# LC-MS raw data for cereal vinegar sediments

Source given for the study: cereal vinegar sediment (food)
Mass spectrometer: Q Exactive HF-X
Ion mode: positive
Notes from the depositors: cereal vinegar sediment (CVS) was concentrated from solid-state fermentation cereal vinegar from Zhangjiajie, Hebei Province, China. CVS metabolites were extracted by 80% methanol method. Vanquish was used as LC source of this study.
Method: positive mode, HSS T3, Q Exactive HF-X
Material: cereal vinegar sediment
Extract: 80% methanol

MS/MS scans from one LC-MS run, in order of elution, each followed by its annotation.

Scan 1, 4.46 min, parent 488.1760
69.034 6 C4H5O+
70.066 9 C4H8N+
81.034 4 C5H5O+
85.029 24 C4H5O2+
97.029 9 C5H5O2+
107.050 4
127.039 16 C6H7O3+
128.070 3
136.076 13 C8H10NO+
143.059 4
144.066 6 C6H10NO3+
145.050 7 C6H9O4+
148.076 9 C9H10NO+
165.055 27 C9H9O3+
182.082 41 C9H12NO3+
184.061 6 C8H10NO4+
194.082 21 C10H12NO3+
214.086 6 C13H12NO2+
245.115 6
260.093 28 C14H14NO4+
262.108 9 C14H16NO4+
280.119 55 C14H18NO5+
298.129 6 C14H20NO6+ loss of C7H10O6
308.114 96 C15H18NO6+ loss of C6H12O6
326.124 100 C15H20NO7+ loss of C6H10O5
361.172 20
362.176 30
470.183 4
Result: Ion formula C21H30NO12+; adduct and structure open. Estimated probability 1.00.

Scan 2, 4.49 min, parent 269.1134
70.066 17 C4H8N+ loss of C8H9NO5
71.069 3
102.055 4 C4H8NO2+ loss of C8H9NO3
110.072 5
136.076 17 C8H10NO+ loss of C4H7NO4
156.077 9
158.046 5 C6H8NO4+ loss of C6H9NO
179.119 3
180.064 7
192.066 9 C10H10NO3+ loss of C2H7NO2
209.129 100
224.092 3
234.077 15 C12H12NO4+ loss of H2O + NH3
241.050 6
246.075 4
251.104 8 C12H15N2O4+ loss of H2O
252.087 25 C12H14NO5+ loss of NH3
259.061 6
269.115 25 precursor
Result: Best ion formula, uncertain: C12H17N2O5+. Estimated probability 0.84.

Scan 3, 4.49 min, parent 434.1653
72.082 4 C4H10N+
166.086 4 C9H12NO2+
182.082 7 C9H12NO3+
206.083 4
212.092 31 C10H14NO4+
254.103 4 C12H16NO5+ loss of C6H12O6
266.103 3
272.122 3
284.114 18 C13H18NO6+ loss of C5H10O5
302.127 4
352.141 5 C17H22NO7+ loss of CH6O4
368.136 17 C17H22NO8+ loss of CH6O3
370.151 14 C17H24NO8+ loss of CH2O2 + H2O
380.135 9 C18H22NO8+ loss of 3 H2O
386.146 46 C17H24NO9+ loss of CH4O2
398.146 48 C18H24NO9+ loss of 2 H2O
416.157 100 C18H26NO10+ loss of H2O
434.168 55 precursor
Result: The ion is best explained as C18H28NO11+.

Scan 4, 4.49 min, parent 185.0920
60.045 10 C2H6NO+ loss of C6H7NO2
70.066 49 C4H8N+ loss of C4H5NO3
125.072 2 C6H9N2O+ loss of C2H4O2
137.071 2 C7H9N2O+ loss of CH4O2
139.087 6 C7H11N2O+ loss of CH2O2
149.072 2
157.098 26 C7H13N2O2+ loss of CO
167.082 6 C8H11N2O2+ loss of H2O
185.092 100 precursor
Result: Ion formula C8H13N2O3+; adduct and structure open. Estimated probability 1.00.
Structure candidates for C8H12N2O3 [M+H]+, most likely first: O=C1NC(CO)C(=O)N2CCCC12, p=0.47; not listed, p=0.53

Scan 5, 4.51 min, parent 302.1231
70.066 7 C4H8N+
72.081 5 C4H10N+
81.034 4
85.029 14 C4H5O2+
97.029 5 C5H5O2+
102.056 4 C4H8NO2+
108.081 10 C7H10N+ loss of C6H10O7
116.071 11 C5H10NO2+ loss of C8H10O5
121.065 4 C8H9O+ loss of C5H11NO6
122.061 75 C7H8NO+ loss of C6H12O6
124.040 5 C6H6NO2+ loss of C7H14O5
127.040 6 C6H7O3+ loss of C7H13NO4
128.071 7 C6H10NO2+ loss of C7H10O5
140.035 4
140.071 100 C7H10NO2+ loss of C6H10O5
145.050 4
148.061 4
152.071 6 C8H10NO2+ loss of C5H10O5
170.082 8 C8H12NO3+ loss of C5H8O4
178.086 4 C10H12NO2+ loss of C3H8O5
224.093 9 C11H14NO4+ loss of C2H6O3
256.118 27
266.138 6
274.130 6 C12H20NO6+ loss of CO
284.113 20 C13H18NO6+ loss of H2O
284.145 17
285.109 5
302.125 31 precursor
Result: Ion C13H20NO7+, likely [M+H]+ of C13H19NO7; structure open. Estimated probability 0.97.

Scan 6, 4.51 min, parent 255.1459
70.066 11 C4H8N+ loss of C7H11N3O3
72.082 13 C4H10N+ loss of C7H9N3O3
81.034 5 C5H5O+ loss of C6H14N4O2
84.045 9 C4H6NO+ loss of C7H13N3O2
84.082 12 C5H10N+ loss of C6H9N3O3
96.045 16 C5H6NO+ loss of C6H13N3O2
97.029 46 C5H5O2+ loss of C6H14N4O
110.072 11 C5H8N3+ loss of C6H11NO3
112.051 15 C4H6N3O+ loss of C7H13NO2
114.056 5
126.055 10 C6H8NO2+ loss of C5H11N3O
127.039 7 C6H7O3+ loss of C5H12N4
130.050 9 C5H8NO3+ loss of C6H11N3
136.040 14 C7H6NO2+ loss of C4H13N3O
142.050 8 C6H8NO3+ loss of C5H11N3
156.077 100 C6H10N3O2+ loss of C5H9NO
166.061 11 C7H8N3O2+ loss of C4H11NO
192.065 5
194.081 5
209.098 20
210.076 6
210.113 14
219.114 6
220.099 7
237.090 15
237.123 28
238.070 12
238.105 16
Result: Ion C11H19N4O3+, likely [M+H]+ of C11H18N4O3; structure open. Estimated probability 0.93.

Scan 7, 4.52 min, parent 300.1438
81.034 11 C5H5O+
96.045 4
121.065 34 C8H9O+ loss of C6H13NO5
150.092 6 C9H12NO+ loss of C5H10O5
162.077 7 C6H12NO4+ loss of C8H10O2
167.071 5 C9H11O3+ loss of C5H11NO3
264.123 11 C14H18NO4+ loss of 2 H2O
282.134 100 C14H20NO5+ loss of H2O
283.138 5
300.148 5 precursor
Result: Ion C14H22NO6+, likely [M+H]+ of C14H21NO6; structure open. Estimated probability 0.97.
Structure candidates for C14H21NO6 [M+H]+, most likely first: Oc1ccc(CCNCC2(O)OCC(O)C(O)C2O)cc1 (in silico), p=0.06; OCC1OC(O)(CNCCc2ccc(O)cc2)C(O)C1O (in silico), p=0.05; not listed, p=0.89

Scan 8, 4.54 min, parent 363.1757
70.066 4
73.029 6 C3H5O2+
86.097 21 C5H12N+
123.092 10 C7H11N2+
164.107 7 C10H14NO+ loss of C5H13NO7
183.113 3
184.061 5 C8H10NO4+ loss of C7H17NO4
196.134 4 C11H18NO2+ loss of C4H9NO6
201.124 5 C9H17N2O3+ loss of C6H10O5
212.129 5 C11H18NO3+ loss of C4H9NO5
213.124 100 C10H17N2O3+ loss of C5H10O5
219.135 5 C9H19N2O4+ loss of C6H8O4
230.140 14 C11H20NO4+ loss of C4H7NO4
231.135 30 C10H19N2O4+ loss of C5H8O4
265.009 3
297.146 26 C14H21N2O5+ loss of CH6O3
327.157 10 C15H23N2O6+ loss of 2 H2O
345.167 27 C15H25N2O7+ loss of H2O
363.176 28 precursor
Result: Ion C15H27N2O8+, likely [M+H]+ of C15H26N2O8; structure open. Estimated probability 0.75.

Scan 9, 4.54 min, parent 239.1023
70.066 7 C4H8N+ loss of C7H7NO4
84.045 4 C4H6NO+ loss of C7H9NO3
86.097 3
89.060 10 C4H9O2+ loss of C7H6N2O2
96.045 6 C5H6NO+ loss of C6H9NO3
110.072 43
119.050 5 C8H7O+ loss of C3H8N2O3
123.045 15 C7H7O2+ loss of C4H8N2O2
125.048 4
129.066 3
133.086 3
147.045 10 C9H7O2+ loss of C2H8N2O2
148.076 23 C9H10NO+ loss of C2H5NO3
149.108 6 C9H13N2+ loss of C2H2O4
162.055 7 C9H8NO2+ loss of C2H7NO2
165.055 31 C9H9O3+ loss of C2H6N2O
193.107 6
194.082 100 C10H12NO3+ loss of CH3NO
194.115 14
204.066 11 C11H10NO3+ loss of H2O + NH3
221.093 8 C11H13N2O3+ loss of H2O
222.075 17
239.105 40 precursor
Result: Ion C11H15N2O4+, likely [M+H]+ of C11H14N2O4; structure open. Estimated probability 0.97.

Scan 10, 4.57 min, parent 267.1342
60.045 3 C2H6NO+
70.066 15 C4H8N+ loss of C9H11NO4
73.029 2 C3H5O2+ loss of C10H14N2O2
84.082 9 C5H10N+ loss of C8H9NO4
85.029 3 C4H5O2+ loss of C9H14N2O2
85.066 3 C5H9O+ loss of C8H10N2O3
86.097 7 C5H12N+ loss of C8H7NO4
89.061 3 C4H9O2+ loss of C9H10N2O2
96.045 6 C5H6NO+ loss of C8H13NO3
97.029 2 C5H5O2+ loss of C8H14N2O2
115.040 3 C5H7O3+ loss of C8H12N2O
122.061 18 C7H8NO+ loss of C6H11NO3
126.092 7 C7H12NO+ loss of C6H7NO3
130.087 11 C6H12NO2+ loss of C7H7NO2
138.055 5 C7H8NO2+ loss of C6H11NO2
145.061 2 C5H9N2O3+ loss of C8H10O
152.057 4
152.071 5 C8H10NO2+ loss of C5H9NO2
153.059 3
172.098 5 C8H14NO3+ loss of C5H5NO
221.092 2
221.129 16 C12H17N2O2+ loss of CH2O2
225.124 2 C11H17N2O3+ loss of C2H2O
239.102 4
245.072 13
249.124 2 C13H17N2O3+ loss of H2O
250.108 2 C13H16NO4+ loss of NH3
267.134 100 precursor
Result: Ion formula C13H19N2O4+; adduct and structure open. Estimated probability 0.98.

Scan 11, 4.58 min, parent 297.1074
84.045 4 C4H6NO+
86.097 1 C5H12N+
87.100 1
96.045 11 C5H6NO+
102.056 1 C4H8NO2+ loss of C9H9NO4
132.102 1
133.106 1
156.066 1
164.108 2 C10H14NO+ loss of C3H3NO5
174.077 1 C7H12NO4+ loss of C6H5NO2
184.061 2 C8H10NO4+ loss of C5H7NO2
205.061 3 C10H9N2O3+ loss of C3H8O3
219.077 11 C11H11N2O3+ loss of C2H6O3
231.143 2
232.145 1
233.093 1 C12H13N2O3+ loss of CH2O2 + H2O
233.147 3
235.072 1 C11H11N2O4+ loss of C2H6O2
249.088 4 C12H13N2O4+ loss of CH4O2
251.103 4 C12H15N2O4+ loss of CH2O2
251.160 1
259.138 2
261.088 8 C13H13N2O4+ loss of 2 H2O
261.141 6
277.148 1
279.099 15 C13H15N2O5+ loss of H2O
279.153 6
297.109 100 precursor
Result: Formula C13H16N2O6 ([M+H]+), rings plus double bonds: 7. No structure assigned.

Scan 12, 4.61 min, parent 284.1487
70.066 4 C4H8N+
86.061 3
88.076 28 C4H10NO+ loss of C10H12O4
98.061 3 C5H8NO+ loss of C9H14O4
113.060 4 C6H9O2+ loss of C8H13NO3
130.087 8 C6H12NO2+ loss of C8H10O3
136.076 2
137.060 70 C8H9O2+ loss of C6H13NO3
152.057 5
188.107 2
196.097 9 C10H14NO3+ loss of C4H8O2
206.118 8 C12H16NO2+ loss of C2H6O3
238.110 3
257.022 2
266.101 3
266.139 4
267.135 7
284.150 100 precursor
Result: Ion C14H22NO5+, likely [M+H]+ of C14H21NO5; structure open. Estimated probability 0.90.
